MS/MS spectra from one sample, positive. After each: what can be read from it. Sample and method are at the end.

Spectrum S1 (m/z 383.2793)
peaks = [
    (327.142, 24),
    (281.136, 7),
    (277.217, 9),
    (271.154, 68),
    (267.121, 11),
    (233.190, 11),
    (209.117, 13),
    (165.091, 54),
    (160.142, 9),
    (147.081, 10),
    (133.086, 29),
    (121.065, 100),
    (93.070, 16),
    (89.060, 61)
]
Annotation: Composition C22H39O5+; not identified further. May be an in-source fragment. RT 10.6 min.
Peaks:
93.070 = C7H9+
121.065 = C8H9O+
147.081 = C10H11O+
165.091 = C10H13O2+
209.117 = C12H17O3+
233.190 = C16H25O+
271.154 = C14H23O5+
277.217 = C18H29O2+

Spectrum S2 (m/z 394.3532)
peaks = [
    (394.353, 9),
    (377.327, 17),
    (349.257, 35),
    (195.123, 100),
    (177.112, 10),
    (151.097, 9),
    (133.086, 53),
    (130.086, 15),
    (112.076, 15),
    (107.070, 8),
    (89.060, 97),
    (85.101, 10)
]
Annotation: Ion C21H48NO5+, likely [M+NH4]+ of C21H44O5; structure open. RT 11.2 min.
Ranked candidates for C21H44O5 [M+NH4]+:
2-[2-[2-(2-tridecoxyethoxy)ethoxy]ethoxy]ethanol, CCCCCCCCCCCCCOCCOCCOCCOCCO: 0.13
2-[2-[2-(2-tridecan-7-yloxyethoxy)ethoxy]ethoxy]ethanol, CCCCCCC(CCCCCC)OCCOCCOCCOCCO: 0.06
CCCCCCCCCCCC(C)OCCOCCOCCOCCO (in silico): 0.04
something else: 0.77
Peaks:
85.101 = C6H13+
107.070 = C4H11O3+
151.097 = C6H15O4+
195.123 = C8H19O5+
377.327 = C21H45O5+ (loss of NH3)
394.353 = C21H48NO5+ (precursor)

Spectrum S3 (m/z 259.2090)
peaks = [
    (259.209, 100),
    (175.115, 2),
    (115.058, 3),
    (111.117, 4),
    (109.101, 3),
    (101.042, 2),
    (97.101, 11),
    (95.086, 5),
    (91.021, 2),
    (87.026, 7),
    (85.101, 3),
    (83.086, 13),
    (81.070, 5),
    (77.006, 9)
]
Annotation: Ion C15H31OS+, likely [M+H]+ of C15H30OS; structure open. RT 10.7 min.
Peaks:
77.006 = C2H5OS+
81.070 = C6H9+
83.086 = C6H11+
85.101 = C6H13+
87.026 = C4H7S+
91.021 = C3H7OS+
95.086 = C7H11+
97.101 = C7H13+
101.042 = C5H9S+
109.101 = C8H13+
111.117 = C8H15+
115.058 = C6H11S+
175.115 = C9H19OS+ (loss of C6H12)
259.209 = C15H31OS+ (precursor)

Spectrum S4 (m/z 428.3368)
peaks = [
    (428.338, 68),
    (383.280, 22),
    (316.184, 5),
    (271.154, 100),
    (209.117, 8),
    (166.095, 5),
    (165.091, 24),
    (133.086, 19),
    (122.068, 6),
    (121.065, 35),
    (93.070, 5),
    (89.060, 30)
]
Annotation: Ion C24H46NO5+, likely [M+NH4]+ of C24H42O5; structure open. RT 10.5 min.
Ranked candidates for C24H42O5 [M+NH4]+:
CCOCCOCCOCCOCCOc1ccc(C(C)(C)CC(C)(C)C)cc1: 0.30
something else: 0.70
Peaks:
93.070 = C7H9+
121.065 = C8H9O+
165.091 = C10H13O2+
209.117 = C12H17O3+
271.154 = C14H23O5+
383.280 = C22H39O5+ (loss of C2H7N)
428.338 = C24H46NO5+ (precursor)

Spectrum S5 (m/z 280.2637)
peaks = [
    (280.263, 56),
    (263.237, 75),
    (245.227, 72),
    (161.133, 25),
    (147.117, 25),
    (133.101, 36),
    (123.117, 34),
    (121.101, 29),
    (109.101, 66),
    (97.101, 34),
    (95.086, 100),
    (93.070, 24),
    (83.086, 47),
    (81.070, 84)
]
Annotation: Composition C18H34NO+; not identified further. RT 11.2 min.
Peaks:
81.070 = C6H9+
83.086 = C6H11+
93.070 = C7H9+
95.086 = C7H11+
97.101 = C7H13+
109.101 = C8H13+
121.101 = C9H13+
123.117 = C9H15+
133.101 = C10H13+
147.117 = C11H15+
245.227 = C18H29+ (loss of H2O + NH3)
263.237 = C18H31O+ (loss of NH3)
280.263 = C18H34NO+ (precursor)

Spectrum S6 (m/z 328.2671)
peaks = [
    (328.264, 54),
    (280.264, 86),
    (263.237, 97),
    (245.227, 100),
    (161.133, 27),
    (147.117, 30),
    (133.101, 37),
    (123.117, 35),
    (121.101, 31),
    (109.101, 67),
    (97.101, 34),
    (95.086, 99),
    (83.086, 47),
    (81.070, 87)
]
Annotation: No annotation. RT 11.1 min.

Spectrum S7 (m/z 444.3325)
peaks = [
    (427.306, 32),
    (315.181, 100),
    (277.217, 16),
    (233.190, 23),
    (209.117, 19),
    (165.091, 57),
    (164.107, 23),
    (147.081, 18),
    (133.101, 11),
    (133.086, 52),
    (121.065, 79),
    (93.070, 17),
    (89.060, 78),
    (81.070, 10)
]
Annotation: Composition C24H46NO6+; not identified further. RT 11.2 min.
Peaks:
81.070 = C6H9+
93.070 = C7H9+
121.065 = C8H9O+
133.101 = C10H13+
147.081 = C10H11O+
164.107 = C10H14NO+
165.091 = C10H13O2+
209.117 = C12H17O3+
233.190 = C16H25O+
315.181 = C16H27O6+
427.306 = C24H43O6+ (loss of NH3)

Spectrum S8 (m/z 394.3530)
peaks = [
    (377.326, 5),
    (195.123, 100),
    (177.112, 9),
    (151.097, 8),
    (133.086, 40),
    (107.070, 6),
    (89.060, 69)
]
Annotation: Ion C21H48NO5+, likely [M+NH4]+ of C21H44O5; structure open. RT 11.1 min.
Ranked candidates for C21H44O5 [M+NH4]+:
2-[2-[2-(2-tridecoxyethoxy)ethoxy]ethoxy]ethanol, CCCCCCCCCCCCCOCCOCCOCCOCCO: 0.13
2-[2-[2-(2-tridecan-7-yloxyethoxy)ethoxy]ethoxy]ethanol, CCCCCCC(CCCCCC)OCCOCCOCCOCCO: 0.06
CCCCCCCCCCCC(C)OCCOCCOCCOCCO (in silico): 0.04
something else: 0.77
Peaks:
107.070 = C4H11O3+
151.097 = C6H15O4+
195.123 = C8H19O5+
377.326 = C21H45O5+ (loss of NH3)

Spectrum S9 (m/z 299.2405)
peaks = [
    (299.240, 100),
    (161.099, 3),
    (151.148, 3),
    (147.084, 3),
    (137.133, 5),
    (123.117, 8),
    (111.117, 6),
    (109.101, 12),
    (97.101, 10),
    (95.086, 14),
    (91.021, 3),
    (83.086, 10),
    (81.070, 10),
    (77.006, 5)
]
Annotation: Ion C18H35OS+, likely [M+H]+ of C18H34OS; structure open. RT 11.1 min.
Peaks:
77.006 = C2H5OS+
81.070 = C6H9+
83.086 = C6H11+
91.021 = C3H7OS+
95.086 = C7H11+
97.101 = C7H13+
109.101 = C8H13+
111.117 = C8H15+
123.117 = C9H15+
137.133 = C10H17+
147.084 = C7H15OS+
151.148 = C11H19+
161.099 = C8H17OS+
299.240 = C18H35OS+ (precursor)

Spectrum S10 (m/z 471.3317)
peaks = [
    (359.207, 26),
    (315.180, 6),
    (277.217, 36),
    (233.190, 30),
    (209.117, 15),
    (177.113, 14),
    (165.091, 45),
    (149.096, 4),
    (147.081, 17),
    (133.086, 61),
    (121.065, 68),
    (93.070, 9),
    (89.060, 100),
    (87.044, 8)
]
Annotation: Composition C26H47O7+; not identified further. RT 10.5 min.
Peaks:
87.044 = C4H7O2+
93.070 = C7H9+
121.065 = C8H9O+
147.081 = C10H11O+
149.096 = C10H13O+
165.091 = C10H13O2+
209.117 = C12H17O3+
233.190 = C16H25O+
277.217 = C18H29O2+
315.180 = C16H27O6+
359.207 = C18H31O7+

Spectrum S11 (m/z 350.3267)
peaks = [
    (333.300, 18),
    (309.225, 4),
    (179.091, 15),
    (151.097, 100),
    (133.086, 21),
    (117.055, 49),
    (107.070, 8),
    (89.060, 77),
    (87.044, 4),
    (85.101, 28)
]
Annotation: Ion C19H44NO4+, likely [M+NH4]+ of C19H40O4; structure open. Likely class: Organooxygen compounds. RT 11.1 min.
Ranked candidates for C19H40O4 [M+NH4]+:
2-[2-(2-tridecoxyethoxy)ethoxy]ethanol, CCCCCCCCCCCCCOCCOCCOCCO: 0.48
something else: 0.52
Peaks:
85.101 = C6H13+
87.044 = C4H7O2+
107.070 = C4H11O3+
117.055 = C5H9O3+
151.097 = C6H15O4+
333.300 = C19H41O4+ (loss of NH3)

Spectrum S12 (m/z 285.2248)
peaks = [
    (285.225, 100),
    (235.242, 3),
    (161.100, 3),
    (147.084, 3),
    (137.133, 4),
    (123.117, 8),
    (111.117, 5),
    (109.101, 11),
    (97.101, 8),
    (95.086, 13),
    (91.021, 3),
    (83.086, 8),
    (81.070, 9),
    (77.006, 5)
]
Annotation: Ion C17H33OS+, likely [M+H]+ of C17H32OS; structure open. RT 10.9 min.
Peaks:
77.006 = C2H5OS+
81.070 = C6H9+
83.086 = C6H11+
91.021 = C3H7OS+
95.086 = C7H11+
97.101 = C7H13+
109.101 = C8H13+
111.117 = C8H15+
123.117 = C9H15+
137.133 = C10H17+
147.084 = C7H15OS+
161.100 = C8H17OS+
235.242 = C17H31+ (loss of H2OS)
285.225 = C17H33OS+ (precursor)

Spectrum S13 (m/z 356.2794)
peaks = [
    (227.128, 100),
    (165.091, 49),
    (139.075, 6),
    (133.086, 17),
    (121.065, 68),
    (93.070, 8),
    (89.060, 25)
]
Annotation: Composition C20H38NO4+; not identified further. Likely class: Benzene and substituted derivatives. RT 10.5 min.
Peaks:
93.070 = C7H9+
121.065 = C8H9O+
139.075 = C8H11O2+
165.091 = C10H13O2+
227.128 = C12H19O4+

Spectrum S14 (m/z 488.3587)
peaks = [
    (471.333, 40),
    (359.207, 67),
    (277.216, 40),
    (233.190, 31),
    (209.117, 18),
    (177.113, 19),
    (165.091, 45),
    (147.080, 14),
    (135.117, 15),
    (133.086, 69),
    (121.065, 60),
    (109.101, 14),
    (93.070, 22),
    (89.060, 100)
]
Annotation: Composition C26H50NO7+; not identified further. RT 11.2 min.
Peaks:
93.070 = C7H9+
109.101 = C8H13+
121.065 = C8H9O+
135.117 = C10H15+
147.080 = C10H11O+
165.091 = C10H13O2+
209.117 = C12H17O3+
233.190 = C16H25O+
359.207 = C18H31O7+
471.333 = C26H47O7+ (loss of NH3)

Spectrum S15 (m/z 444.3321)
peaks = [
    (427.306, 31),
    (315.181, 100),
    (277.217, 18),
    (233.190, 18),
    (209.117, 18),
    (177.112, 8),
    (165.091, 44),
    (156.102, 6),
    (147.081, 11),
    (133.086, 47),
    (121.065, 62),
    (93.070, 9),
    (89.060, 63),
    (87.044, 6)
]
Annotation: Composition C24H46NO6+; not identified further. RT 11.0 min.
Peaks:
87.044 = C4H7O2+
93.070 = C7H9+
121.065 = C8H9O+
147.081 = C10H11O+
156.102 = C8H14NO2+
165.091 = C10H13O2+
209.117 = C12H17O3+
233.190 = C16H25O+
315.181 = C16H27O6+
427.306 = C24H43O6+ (loss of NH3)

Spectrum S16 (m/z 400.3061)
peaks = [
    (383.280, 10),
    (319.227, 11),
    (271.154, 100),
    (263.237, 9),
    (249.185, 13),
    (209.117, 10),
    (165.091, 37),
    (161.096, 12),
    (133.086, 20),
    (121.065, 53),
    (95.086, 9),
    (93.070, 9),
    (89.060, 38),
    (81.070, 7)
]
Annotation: Composition C22H42NO5+; not identified further. RT 11.0 min.
Peaks:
81.070 = C6H9+
93.070 = C7H9+
95.086 = C7H11+
121.065 = C8H9O+
161.096 = C11H13O+
165.091 = C10H13O2+
209.117 = C12H17O3+
263.237 = C18H31O+
271.154 = C14H23O5+
319.227 = C20H31O3+ (loss of C2H11NO2)
383.280 = C22H39O5+ (loss of NH3)

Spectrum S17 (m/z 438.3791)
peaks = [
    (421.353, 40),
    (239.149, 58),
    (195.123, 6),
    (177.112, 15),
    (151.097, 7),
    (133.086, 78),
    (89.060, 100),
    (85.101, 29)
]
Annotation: Ion C23H52NO6+, likely [M+NH4]+ of C23H48O6; structure open. Likely class: Organooxygen compounds. RT 11.0 min.
Ranked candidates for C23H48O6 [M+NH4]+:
2-[2-[2-[2-(2-tridecoxyethoxy)ethoxy]ethoxy]ethoxy]ethanol, CCCCCCCCCCCCCOCCOCCOCCOCCOCCO: 0.30
something else: 0.70
Peaks:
85.101 = C6H13+
151.097 = C6H15O4+
195.123 = C8H19O5+
239.149 = C10H23O6+
421.353 = C23H49O6+ (loss of NH3)

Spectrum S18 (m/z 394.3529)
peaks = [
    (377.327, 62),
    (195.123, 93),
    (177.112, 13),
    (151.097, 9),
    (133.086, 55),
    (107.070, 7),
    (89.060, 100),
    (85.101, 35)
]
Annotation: Ion C21H48NO5+, likely [M+NH4]+ of C21H44O5; structure open. Likely class: Organooxygen compounds. RT 11.0 min.
Ranked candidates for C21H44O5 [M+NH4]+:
2-[2-[2-(2-tridecoxyethoxy)ethoxy]ethoxy]ethanol, CCCCCCCCCCCCCOCCOCCOCCOCCO: 0.13
2-[2-[2-(2-tridecan-7-yloxyethoxy)ethoxy]ethoxy]ethanol, CCCCCCC(CCCCCC)OCCOCCOCCOCCO: 0.06
CCCCCCCCCCCC(C)OCCOCCOCCOCCO (in silico): 0.04
something else: 0.77
Peaks:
85.101 = C6H13+
107.070 = C4H11O3+
151.097 = C6H15O4+
195.123 = C8H19O5+
377.327 = C21H45O5+ (loss of NH3)

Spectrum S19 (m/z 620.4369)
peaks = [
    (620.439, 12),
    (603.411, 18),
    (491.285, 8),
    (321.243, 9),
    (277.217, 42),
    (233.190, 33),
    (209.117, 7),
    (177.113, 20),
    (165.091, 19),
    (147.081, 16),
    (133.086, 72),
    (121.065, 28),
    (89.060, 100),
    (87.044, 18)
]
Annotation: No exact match. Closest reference: Nonoxynol-9, CCCCCCCCCc1ccc(OCCOCCOCCOCCOCCOCCOCCOCCOCCO)cc1 ([M+NH4]+ 634.4525), shifted by -14.0157 (-CH2). Formula C32H58O10, [M+NH4]+. Most simply one CH2 fewer (demethylated form or lower homolog), position undetermined. The formula is firmer than the structure. RT 10.7 min.
Peaks:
87.044 = C4H7O2+
89.060 = C4H9O2+
121.065 = C8H9O+
133.086 = C6H13O3+
147.081 = C10H11O+
165.091 = C10H13O2+
177.113 = C8H17O4+
209.117 = C12H17O3+
233.190 = C16H25O+
277.217 = C18H29O2+
321.243 = C20H33O3+
491.285 = C24H43O10+
603.411 = C32H59O10+ (loss of NH3)
620.439 = C32H62NO10+ (precursor)

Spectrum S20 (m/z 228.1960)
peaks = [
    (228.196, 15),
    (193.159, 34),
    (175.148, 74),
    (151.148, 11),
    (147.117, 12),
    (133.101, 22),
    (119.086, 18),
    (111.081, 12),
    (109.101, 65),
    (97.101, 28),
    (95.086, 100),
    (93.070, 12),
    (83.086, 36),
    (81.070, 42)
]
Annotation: Composition C13H26NO2+; not identified further. RT 11.3 min.
Peaks:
81.070 = C6H9+
83.086 = C6H11+
93.070 = C7H9+
95.086 = C7H11+
97.101 = C7H13+
109.101 = C8H13+
111.081 = C7H11O+
119.086 = C9H11+
133.101 = C10H13+ (loss of C3H13NO2)
147.117 = C11H15+ (loss of C2H11NO2)
151.148 = C11H19+ (loss of C2H7NO2)
175.148 = C13H19+ (loss of 2 H2O + NH3)
193.159 = C13H21O+ (loss of H2O + NH3)
228.196 = C13H26NO2+ (precursor)

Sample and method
Source given for the study: environmental samples
Instrument: Q Exactive
Study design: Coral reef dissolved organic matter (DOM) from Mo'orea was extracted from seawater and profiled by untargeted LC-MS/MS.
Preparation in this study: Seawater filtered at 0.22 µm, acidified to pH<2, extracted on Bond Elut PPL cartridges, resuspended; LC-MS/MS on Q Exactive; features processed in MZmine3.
Material: seawater DOM (PPL extract)
Setting: coral reef, Mo'orea
Method: Q Exactive LC-MS/MS, PPL extract
Study: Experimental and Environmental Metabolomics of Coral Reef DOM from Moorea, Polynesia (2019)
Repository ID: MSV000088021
